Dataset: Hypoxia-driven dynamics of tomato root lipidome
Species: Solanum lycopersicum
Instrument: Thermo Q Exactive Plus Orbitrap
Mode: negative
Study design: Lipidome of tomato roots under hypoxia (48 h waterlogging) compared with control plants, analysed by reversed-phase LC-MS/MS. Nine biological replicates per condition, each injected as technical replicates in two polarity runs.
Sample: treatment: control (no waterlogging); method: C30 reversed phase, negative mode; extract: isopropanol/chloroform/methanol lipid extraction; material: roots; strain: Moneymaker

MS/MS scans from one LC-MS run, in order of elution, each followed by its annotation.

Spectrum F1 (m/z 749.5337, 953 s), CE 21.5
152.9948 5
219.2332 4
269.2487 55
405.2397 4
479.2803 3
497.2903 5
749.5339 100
Level 3: PG 17:0_17:0 | C40H79O10P | [M-H]-.
Assigned peaks: 269.2487: C17H33O2-; 749.5339: C40H78O10P- (precursor)

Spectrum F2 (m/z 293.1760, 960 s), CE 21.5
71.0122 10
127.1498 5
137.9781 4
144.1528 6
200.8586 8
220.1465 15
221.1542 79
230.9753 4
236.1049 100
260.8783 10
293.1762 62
Likely formula C17H26O4 ([M-H]-, ion C17H25O4-). (p = 0.99).
Possible structures for C17H26O4 [M-H]- (probability): CC(C)(C)C1=CC(O)(CCC(=O)O)C=C(C(C)(C)C)C1=O: 0.37; CCOC(=O)C1=CC(O)(C(C)(C)C)C(=O)C(C(C)(C)C)=C1: 0.04; (3,5-ditert-butyl-4-hydroxyphenyl) 3-hydroxypropanoate, CC(C)(C)c1cc(OC(=O)CCO)cc(C(C)(C)C)c1O: 0.04; none of these: 0.55
Assigned peaks: 127.1498: C9H19- loss of C8H6O4; 220.1465: C14H20O2-•; 221.1542: C14H21O2- loss of C3H4O2; 236.1049: C13H16O4-•; 293.1762: C17H25O4- (precursor)

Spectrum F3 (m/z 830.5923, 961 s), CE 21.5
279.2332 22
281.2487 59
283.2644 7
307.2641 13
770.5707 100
Level 3: PC 18:1_18:1 | C44H84NO8P | [M+HCOO]-.
Assigned peaks: 279.2332: C18H31O2-; 281.2487: C18H33O2-; 283.2644: C18H35O2-; 307.2641: C20H35O2-; 770.5707: C43H81NO8P- loss of C2H4O2

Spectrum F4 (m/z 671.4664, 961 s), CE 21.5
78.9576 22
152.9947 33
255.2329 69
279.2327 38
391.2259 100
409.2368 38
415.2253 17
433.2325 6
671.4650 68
Fragments are those of a phosphatidic acid. Mass fits PA 16:0_18:2, C37H69O8P, as [M-H]-.
Assigned peaks: 255.2329: C16H31O2-; 279.2327: C18H31O2-; 391.2259: C19H36O6P-; 409.2368: C19H38O7P-; 415.2253: C21H36O6P-; 671.4650: C37H68O8P- (precursor)

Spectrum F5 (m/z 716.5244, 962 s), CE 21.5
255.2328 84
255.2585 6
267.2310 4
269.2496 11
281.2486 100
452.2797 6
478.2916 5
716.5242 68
Lipid: PE 16:0_18:1 (C39H76NO8P, [M-H]-).
Assigned peaks: 255.2328: C16H31O2-; 281.2486: C18H33O2-; 716.5242: C39H75NO8P- (precursor)

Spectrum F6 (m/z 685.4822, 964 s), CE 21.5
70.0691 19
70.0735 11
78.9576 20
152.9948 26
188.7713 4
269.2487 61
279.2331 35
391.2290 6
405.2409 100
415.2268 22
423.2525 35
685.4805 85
[M-H]- of PA 17:0_18:2, C38H71O8P (rule-based lipid annotation). Double-bond positions are not determined.
Assigned peaks: 269.2487: C17H33O2-; 279.2331: C18H31O2-; 405.2409: C20H38O6P-; 423.2525: C20H40O7P-; 685.4805: C38H70O8P- (precursor)

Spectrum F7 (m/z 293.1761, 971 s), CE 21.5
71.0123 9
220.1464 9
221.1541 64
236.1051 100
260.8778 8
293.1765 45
Likely formula C17H26O4 ([M-H]-, ion C17H25O4-). (p = 0.99).
Possible structures for C17H26O4 [M-H]- (probability): CC(C)(C)C1=CC(O)(CCC(=O)O)C=C(C(C)(C)C)C1=O: 0.37; CCOC(=O)C1=CC(O)(C(C)(C)C)C(=O)C(C(C)(C)C)=C1: 0.04; (3,5-ditert-butyl-4-hydroxyphenyl) 3-hydroxypropanoate, CC(C)(C)c1cc(OC(=O)CCO)cc(C(C)(C)C)c1O: 0.04; none of these: 0.55
Assigned peaks: 221.1541: C14H21O2- loss of C3H4O2; 236.1051: C13H16O4-•; 293.1765: C17H25O4- (precursor)

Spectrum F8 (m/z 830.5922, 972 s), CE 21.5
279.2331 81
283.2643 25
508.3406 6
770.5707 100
[M+HCOO]- of PC 18:0_18:2, C44H84NO8P (rule-based lipid annotation).
Assigned peaks: 279.2331: C18H31O2-; 283.2643: C18H35O2-; 508.3406: C25H51NO7P-; 770.5707: C43H81NO8P- loss of C2H4O2

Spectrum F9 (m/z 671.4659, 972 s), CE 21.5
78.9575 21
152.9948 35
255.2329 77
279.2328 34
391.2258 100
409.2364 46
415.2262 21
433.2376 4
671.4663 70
Level 3: PA 16:0_18:2 | C37H69O8P | [M-H]-.
Assigned peaks: 255.2329: C16H31O2-; 279.2328: C18H31O2-; 391.2258: C19H36O6P-; 409.2364: C19H38O7P-; 415.2262: C21H36O6P-; 671.4663: C37H68O8P- (precursor)

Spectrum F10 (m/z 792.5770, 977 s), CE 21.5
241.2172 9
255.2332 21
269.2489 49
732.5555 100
[M+HCOO]- of PC 16:0_17:0, C41H82NO8P (rule-based lipid annotation).
Assigned peaks: 241.2172: C15H29O2-; 255.2332: C16H31O2-; 269.2489: C17H33O2-; 732.5555: C40H79NO8P- loss of C2H4O2

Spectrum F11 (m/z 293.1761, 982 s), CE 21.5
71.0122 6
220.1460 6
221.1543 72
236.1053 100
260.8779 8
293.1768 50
Likely formula C17H26O4 ([M-H]-, ion C17H25O4-). (p = 0.99).
Possible structures for C17H26O4 [M-H]- (probability): CC(C)(C)C1=CC(O)(CCC(=O)O)C=C(C(C)(C)C)C1=O: 0.37; CCOC(=O)C1=CC(O)(C(C)(C)C)C(=O)C(C(C)(C)C)=C1: 0.04; (3,5-ditert-butyl-4-hydroxyphenyl) 3-hydroxypropanoate, CC(C)(C)c1cc(OC(=O)CCO)cc(C(C)(C)C)c1O: 0.04; none of these: 0.55
Assigned peaks: 221.1543: C14H21O2- loss of C3H4O2; 236.1053: C13H16O4-•; 293.1768: C17H25O4- (precursor)

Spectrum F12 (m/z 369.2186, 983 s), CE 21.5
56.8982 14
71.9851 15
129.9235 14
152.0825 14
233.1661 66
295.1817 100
Ion formula probably C22H29N2O3-. (p = 0.51).
Assigned peaks: 233.1661: C14H21N2O- loss of C8H8O2; 295.1817: C19H23N2O- loss of C3H6O2
